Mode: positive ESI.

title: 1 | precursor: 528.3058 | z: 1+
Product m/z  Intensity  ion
387.2896  100  C25H39O3+
400.3418  29
510.2986  4  C27H45NO6P+ (H2O lost)
528.3086  86  C27H47NO7P+ precursor
Annotation: LPE 22:5, C27H46NO7P, [M+H]+; lysophosphatidylethanolamine by its class-specific fragments. Retention 94 s.

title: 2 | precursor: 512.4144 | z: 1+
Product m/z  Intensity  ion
89.0604  6  C4H9O2+
133.0857  14  C6H13O3+
177.1120  6  C8H17O4+
184.0729  2
221.1369  2
283.1731  2
327.2021  55  C14H31O8+
495.3889  9  C26H55O8+ (NH3 lost)
500.3526  6
512.4169  100  C26H58NO8+ precursor
Annotation: C26H58NO8+; most likely C26H54O8 as [M+NH4]+. No structure assigned. Retention 96 s.
Ranked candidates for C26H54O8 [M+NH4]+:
  Dodecylheptaglycol, CCCCCCCCCCCCOCCOCCOCCOCCOCCOCCOCCO: 0.18
  CCCCCCCCCCC(C)OCCOCCOCCOCCOCCOCCOCCO (in silico): 0.07
  CCCCCCCC(CCCC)OCCOCCOCCOCCOCCOCCOCCO: 0.06
  something else: 0.69

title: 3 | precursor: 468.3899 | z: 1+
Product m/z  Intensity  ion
89.0607  11
133.0857  18
177.1115  10
283.1754  86  C12H27O7+
313.2738  11
436.2816  3
451.3614  21  C24H51O7+ (NH3 lost)
454.2921  9
468.3902  100  C24H54NO7+ precursor
Annotation: C24H54NO7+; most likely C24H50O7 as [M+NH4]+. No structure assigned. Retention 101 s.
Ranked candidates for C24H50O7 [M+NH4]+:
  Hexaethylene glycol monododecyl ether, CCCCCCCCCCCCOCCOCCOCCOCCOCCOCCO: 0.45
  CCCCCCCCCCC(C)OCCOCCOCCOCCOCCOCCO (in silico): 0.04
  CCCCCCCC(CCCC)OCCOCCOCCOCCOCCOCCO: 0.03
  something else: 0.48

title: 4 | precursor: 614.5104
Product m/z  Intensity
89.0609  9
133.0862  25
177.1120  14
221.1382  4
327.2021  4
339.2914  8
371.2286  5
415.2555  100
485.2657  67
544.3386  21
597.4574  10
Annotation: Not annotated. Retention 111 s.

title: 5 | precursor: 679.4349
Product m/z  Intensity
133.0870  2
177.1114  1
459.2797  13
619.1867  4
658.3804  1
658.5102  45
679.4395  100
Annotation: No annotation. Retention 112 s.

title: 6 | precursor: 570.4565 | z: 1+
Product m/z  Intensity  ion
89.0608  5  C4H9O2+
133.0861  12  C6H13O3+
177.1122  7  C8H17O4+
221.1385  2
283.1759  2
327.2017  2  C14H31O8+
371.2292  47  C16H35O9+
511.2802  6
548.3715  2
553.4323  6  C29H61O9+ (NH3 lost)
570.4581  100  C29H64NO9+ precursor
Annotation: C29H64NO9+; most likely C29H60O9 as [M+NH4]+. No structure assigned. Retention 115 s.
Ranked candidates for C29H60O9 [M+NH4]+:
  CCCCCCCCCCCC(C)OCCOCCOCCOCCOCCOCCOCCOCCO: 0.23
  CCCCCCCCCCCCCOCCOCCOCCOCCOCCOCCOCCOCCO: 0.06
  CCCCCCC(CCCCCC)OCCOCCOCCOCCOCCOCCOCCOCCO (in silico): 0.03
  something else: 0.68

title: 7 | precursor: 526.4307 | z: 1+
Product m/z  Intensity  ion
89.0603  6
133.0854  15
177.1114  7
221.1378  2
283.1742  2  C12H27O7+
327.2019  60  C14H31O8+
509.4048  10  C27H57O8+ (NH3 lost)
526.4318  100  C27H60NO8+ precursor
Annotation: C27H60NO8+; most likely C27H56O8 as [M+NH4]+. No structure assigned. Retention 119 s.

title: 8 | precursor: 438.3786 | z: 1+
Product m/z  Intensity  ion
89.0604  14
133.0856  24
177.1119  6
239.1493  100  C10H23O6+
421.3527  37  C23H49O6+ (NH3 lost)
433.1540  14
438.3793  67  C23H52NO6+ precursor
Annotation: C23H52NO6+; most likely C23H48O6 as [M+NH4]+. No structure assigned. Retention 126 s.
Ranked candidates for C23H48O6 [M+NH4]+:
  2-[2-[2-[2-(2-tridecoxyethoxy)ethoxy]ethoxy]ethoxy]ethanol, CCCCCCCCCCCCCOCCOCCOCCOCCOCCO: 0.16
  CCCCCCCCCCCC(C)OCCOCCOCCOCCOCCO (in silico): 0.06
  something else: 0.78

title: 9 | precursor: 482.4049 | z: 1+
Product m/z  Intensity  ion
89.0607  11
133.0856  19
177.1118  11
239.1489  7  C10H23O6+
283.1753  83  C12H27O7+
438.3800  4
465.3781  25  C25H53O7+ (NH3 lost)
482.4043  100  C25H56NO7+ precursor
Annotation: C25H56NO7+; most likely C25H52O7 as [M+NH4]+. No structure assigned. Likely class: Organooxygen compounds. Retention 126 s.
Ranked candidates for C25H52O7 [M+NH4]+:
  CCCCCCCCCCCCCOCCOCCOCCOCCOCCOCCO: 0.22
  CCCCCCCCCCCC(C)OCCOCCOCCOCCOCCOCCO (in silico): 0.10
  something else: 0.68

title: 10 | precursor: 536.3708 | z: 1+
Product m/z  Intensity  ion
104.1074  3  C5H14NO+
147.0199  5  C5H8O3P+
165.0296  3
184.0722  22  C9H12O4+•
223.0496  2
241.0609  3
321.0283  36
377.0906  43
433.1524  16
434.1571  4
435.1586  9
489.2173  10
518.3604  7  C27H53NO6P+ (H2O lost)
536.3702  100  C27H55NO7P+ precursor
Annotation: LPC 19:1, C27H54NO7P, [M+H]+; lysophosphatidylcholine by its class-specific fragments. Retention 127 s.

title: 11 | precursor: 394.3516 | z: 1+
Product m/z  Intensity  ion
89.0599  15
133.0852  21
151.0953  5
177.1116  5
195.1224  100  C8H19O5+
377.3265  43  C21H45O5+ (NH3 lost)
394.3525  24  C21H48NO5+ precursor
Annotation: C21H48NO5+; most likely C21H44O5 as [M+NH4]+. No structure assigned. Retention 129 s.
Ranked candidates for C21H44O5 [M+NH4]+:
  2-[2-[2-(2-tridecoxyethoxy)ethoxy]ethoxy]ethanol, CCCCCCCCCCCCCOCCOCCOCCOCCO: 0.26
  2-[2-[2-[2-(11-methyldodecoxy)ethoxy]ethoxy]ethoxy]ethanol, CC(C)CCCCCCCCCCOCCOCCOCCOCCO: 0.03
  something else: 0.71

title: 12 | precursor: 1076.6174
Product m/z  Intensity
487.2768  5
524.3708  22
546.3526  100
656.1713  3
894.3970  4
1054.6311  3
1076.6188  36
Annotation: Not annotated. Retention 136 s.

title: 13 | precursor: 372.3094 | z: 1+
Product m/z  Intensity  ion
67.0563  8
81.0709  8  C6H9+
95.0857  7  C7H11+
123.1162  7  C9H15+
133.1007  7  C10H13+
149.1328  7  C11H17+
161.1324  8  C12H17+
163.1478  6  C12H19+
175.1475  7  C13H19+
245.2264  57  C18H29+
263.2367  100  C18H31O+
337.2735  61  C21H37O3+ (H2O + NH3 lost)
355.2841  43  C21H39O4+ (NH3 lost)
372.3115  26  C21H42NO4+ precursor
Annotation: [M+NH4]+ of MG 18:2, C21H38O4. Retention 142 s.

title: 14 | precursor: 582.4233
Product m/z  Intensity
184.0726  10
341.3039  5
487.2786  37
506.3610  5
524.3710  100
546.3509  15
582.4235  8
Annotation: Unassigned. Retention 145 s.

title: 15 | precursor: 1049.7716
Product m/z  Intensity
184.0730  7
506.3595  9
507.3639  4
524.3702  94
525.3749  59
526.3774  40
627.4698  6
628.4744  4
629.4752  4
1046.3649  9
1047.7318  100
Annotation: Not annotated. Retention 146 s.

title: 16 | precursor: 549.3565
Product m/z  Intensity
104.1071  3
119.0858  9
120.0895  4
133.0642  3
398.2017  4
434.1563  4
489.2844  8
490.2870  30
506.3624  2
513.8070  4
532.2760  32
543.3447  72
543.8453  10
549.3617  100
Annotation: No annotation. Retention 151 s.

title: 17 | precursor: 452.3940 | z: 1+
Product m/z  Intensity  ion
89.0602  11
133.0858  22
177.1121  6
195.1223  3
239.1491  100  C10H23O6+
435.3680  41  C24H51O6+ (NH3 lost)
452.3947  82  C24H54NO6+ precursor
Annotation: C24H54NO6+; most likely C24H50O6 as [M+NH4]+. No structure assigned. Retention 157 s.
Ranked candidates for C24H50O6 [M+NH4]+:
  CCCCCCCCCCCCCCOCCOCCOCCOCCOCCO: 0.43
  CCCCCCCCCCCCC(C)OCCOCCOCCOCCOCCO (in silico): 0.05
  something else: 0.52

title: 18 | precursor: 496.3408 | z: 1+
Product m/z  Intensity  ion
104.1081  4  C5H14NO+
124.9985  2
184.0728  27  C5H15NO4P+
247.2424  7  C18H31+
265.2521  16  C18H33O+
283.1740  8
283.2618  3  C18H35O2+
339.2887  25  C21H39O3+
355.3237  5
357.2990  21  C21H41O4+
374.3312  2
478.3279  10  C24H49NO6P+ (H2O lost)
479.3885  2
496.3386  100  C24H51NO7P+ precursor
Annotation: Ion formula C24H51NO7P+; adduct and structure open. Retention 180 s.

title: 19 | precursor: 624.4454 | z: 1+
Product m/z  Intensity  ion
165.0910  38  C10H13O2+
431.3891  100  C29H51O2+
552.4028  7
607.4176  15  C35H59O8+ (NH3 lost)
624.4476  52  C35H62NO8+ precursor
Annotation: C35H62NO8+; most likely C35H58O8 as [M+NH4]+. No structure assigned. Retention 189 s.
Ranked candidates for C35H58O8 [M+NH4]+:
  Cc1c(C)c2c(c(C)c1OC1OC(C(=O)O)C(O)C(O)C1O)CCC(C)(CCCC(C)CCCC(C)CCCC(C)C)O2 (in silico): 0.23
  something else: 0.77

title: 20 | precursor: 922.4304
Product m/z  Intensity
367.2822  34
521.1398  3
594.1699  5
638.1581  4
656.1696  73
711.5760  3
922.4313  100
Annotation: Unassigned. Retention 192 s.

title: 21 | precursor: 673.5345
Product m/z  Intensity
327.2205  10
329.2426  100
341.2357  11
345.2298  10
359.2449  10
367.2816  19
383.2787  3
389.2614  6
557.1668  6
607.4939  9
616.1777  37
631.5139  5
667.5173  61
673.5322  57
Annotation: No annotation. Retention 194 s.

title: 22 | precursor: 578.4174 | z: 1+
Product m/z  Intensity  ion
104.1071  2  C5H14NO+
184.0721  20  C9H12O4+•
534.3949  3  C28H57NO6P+ (C2H4O lost)
552.4011  34  C28H59NO7P+ (C2H2 lost)
560.4072  8  C30H59NO6P+ (H2O lost)
578.4166  100  C30H61NO7P+ precursor
Annotation: Level 3: LPC 22:1 | C30H60NO7P | [M+H]+. Retention 208 s.

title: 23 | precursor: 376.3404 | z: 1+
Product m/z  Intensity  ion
57.0720  4
267.2677  21  C18H35O+
285.2791  4  C18H37O2+ (C3H9NO2 lost)
341.3054  100  C21H41O3+ (H2O + NH3 lost)
342.0983  3
359.3152  53  C21H43O4+ (NH3 lost)
376.3435  9  C21H46NO4+ precursor
Annotation: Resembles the [M+NH4]+ spectrum of MG 16:0 (m/z 348.3108); the precursor differs by +C2H4. Formula C21H42O4, [M+NH4]+. The formula is firmer than the structure. Retention 224 s.

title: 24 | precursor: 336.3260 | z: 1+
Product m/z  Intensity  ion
55.0563  4
69.0711  5
81.0706  5  C6H9+
83.0865  4  C6H11+
95.0860  5  C7H11+
97.1013  3  C7H13+
109.1013  4  C8H13+
121.1003  4  C9H13+
123.1171  4  C9H15+
133.1004  3  C10H13+
135.1158  5
301.2889  15  C22H37+ (H2O + NH3 lost)
319.2992  58  C22H39O+ (NH3 lost)
336.3252  100  C22H42NO+ precursor
Annotation: Ion formula C22H42NO+; adduct and structure open. Retention 231 s.

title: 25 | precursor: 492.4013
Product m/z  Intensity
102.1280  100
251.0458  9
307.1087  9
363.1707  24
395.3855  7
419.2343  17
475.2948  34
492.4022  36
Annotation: No annotation. Retention 232 s.

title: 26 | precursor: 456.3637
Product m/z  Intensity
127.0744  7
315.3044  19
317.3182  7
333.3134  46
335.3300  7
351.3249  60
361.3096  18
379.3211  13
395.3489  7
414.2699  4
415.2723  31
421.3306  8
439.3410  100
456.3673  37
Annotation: Unknown. Retention 240 s.

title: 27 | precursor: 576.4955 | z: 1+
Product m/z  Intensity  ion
279.2314  44  C18H31O2+
439.3433  4
447.3483  3
523.4496  4  C36H59O2+ (2 H2O + NH3 lost)
531.2750  4
541.4603  10  C36H61O3+ (H2O + NH3 lost)
559.4704  100  C36H63O4+ (NH3 lost)
576.4959  60  C36H66NO4+ precursor
Annotation: C36H66NO4+; most likely C36H62O4 as [M+NH4]+. No structure assigned. Retention 241 s.

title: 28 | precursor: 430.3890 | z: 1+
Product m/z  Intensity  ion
98.0971  1  C6H12N+
156.1379  4  C9H18NO+
174.1482  13  C9H20NO2+
297.2779  12  C19H37O2+
412.3735  1
430.3882  100  C25H52NO4+ precursor
Annotation: C25H52NO4+; most likely C25H51NO4 as [M+H]+. No structure assigned. Likely class: Fatty Acyls. Retention 260 s.
Ranked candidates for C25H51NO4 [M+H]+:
  CCCCCCCCCCCCCCCC(=O)OC(C)CN(CC(C)O)CC(C)O (in silico): 0.17
  something else: 0.83

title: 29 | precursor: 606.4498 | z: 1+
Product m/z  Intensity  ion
104.1080  1  C5H14NO+
124.9992  1  C2H6O4P+
184.0729  10  C5H15NO4P+
287.1594  1
334.2404  4
343.2248  1  C15H36O6P+
350.3391  1
352.2502  5
416.3240  1
570.4540  1
588.4509  11
606.4503  100  C32H65NO7P+ precursor
Annotation: Lipid: LPC 24:1 (C32H64NO7P, [M+H]+). The chain is known only by its carbons and double bonds. Retention 263 s.

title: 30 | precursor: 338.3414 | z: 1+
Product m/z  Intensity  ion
55.0563  2
57.0722  3
69.0713  4
71.0868  2
81.0707  2  C6H9+
83.0867  4
95.0860  3  C7H11+
97.1018  4  C7H13+
121.1013  3  C9H13+
135.1167  5  C10H15+
149.1328  4  C11H17+
303.3052  15  C22H39+ (H2O + NH3 lost)
321.3164  27  C22H41O+ (NH3 lost)
338.3426  100  C22H44NO+ precursor
Annotation: Ion formula C22H44NO+; adduct and structure open. Likely class: Fatty Acyls. Retention 270 s.

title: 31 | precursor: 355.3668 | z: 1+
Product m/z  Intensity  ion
57.0722  3
69.0716  4
83.0866  4  C6H11+
97.1020  4  C7H13+
121.1010  3
135.1169  5  C10H15+
149.1322  4  C11H17+
303.3053  17
321.3163  30
338.3424  100  C22H44NO+ (NH3 lost)
Annotation: Best ion formula, uncertain: C22H47N2O+. Retention 272 s.

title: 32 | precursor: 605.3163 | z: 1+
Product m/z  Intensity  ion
213.1617  3
215.1424  7  C15H19O+
223.0517  11  C11H12O3P+
269.1288  3  C14H22O3P+
271.2047  10  C19H27O+
279.1137  14
305.0345  12
335.1761  23
361.0962  17  C15H23O6P2+
399.1478  4  C19H29O5P2+
417.1591  40  C19H31O6P2+
477.2180  4
570.4466  3
605.3137  100  C33H51O6P2+ precursor
Annotation: C33H51O6P2+; most likely C33H50O6P2 as [M+H]+. No structure assigned. Retention 282 s.
Ranked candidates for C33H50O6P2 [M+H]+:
  Bis (2,4-di-tert-butylphenyl) pentaerythritol diphosphite, CC(C)(C)c1ccc(OP2OCC3(CO2)COP(Oc2ccc(C(C)(C)C)cc2C(C)(C)C)OC3)c(C(C)(C)C)c1: 0.30
  CC(C)(C)c1cccc(C(C)(C)C)c1OP1OCC2(CO1)COP(Oc1c(C(C)(C)C)cccc1C(C)(C)C)OC2: 0.06
  CC(C)Cc1ccc(OP2OCC3(COP(Oc4ccc(C(C)(C)C)cc4CC(C)C)OC3)CO2)c(C(C)(C)C)c1: 0.04
  something else: 0.60

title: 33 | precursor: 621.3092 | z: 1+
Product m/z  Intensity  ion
215.1432  4  C15H19O+
223.0524  12  C11H12O3P+
271.2064  10  C19H27O+
279.1154  14
335.1781  14
397.0610  4  C17H19O7P2+
433.1548  5  C19H31O7P2+
453.1234  22  C21H27O7P2+
509.1855  67  C25H35O7P2+
565.2481  41  C29H43O7P2+ (C4H8 lost)
619.3209  2
621.3091  100  C33H51O7P2+ precursor
Annotation: C33H51O7P2+; most likely C33H50O7P2 as [M+H]+. No structure assigned. Retention 283 s.
Ranked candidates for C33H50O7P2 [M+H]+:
  CC(C)(C)c1ccc(OP2OCC3(CO2)COP(=O)(Oc2ccc(C(C)(C)C)cc2C(C)(C)C)OC3)c(C(C)(C)C)c1: 0.30
  CC(C)(C)c1ccc(OP2(=O)OCC3(CO2)COP(=O)(c2ccc(C(C)(C)C)cc2C(C)(C)C)OC3)c(C(C)(C)C)c1 (in silico): 0.04
  something else: 0.66

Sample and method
Run type: pooled QC
Project: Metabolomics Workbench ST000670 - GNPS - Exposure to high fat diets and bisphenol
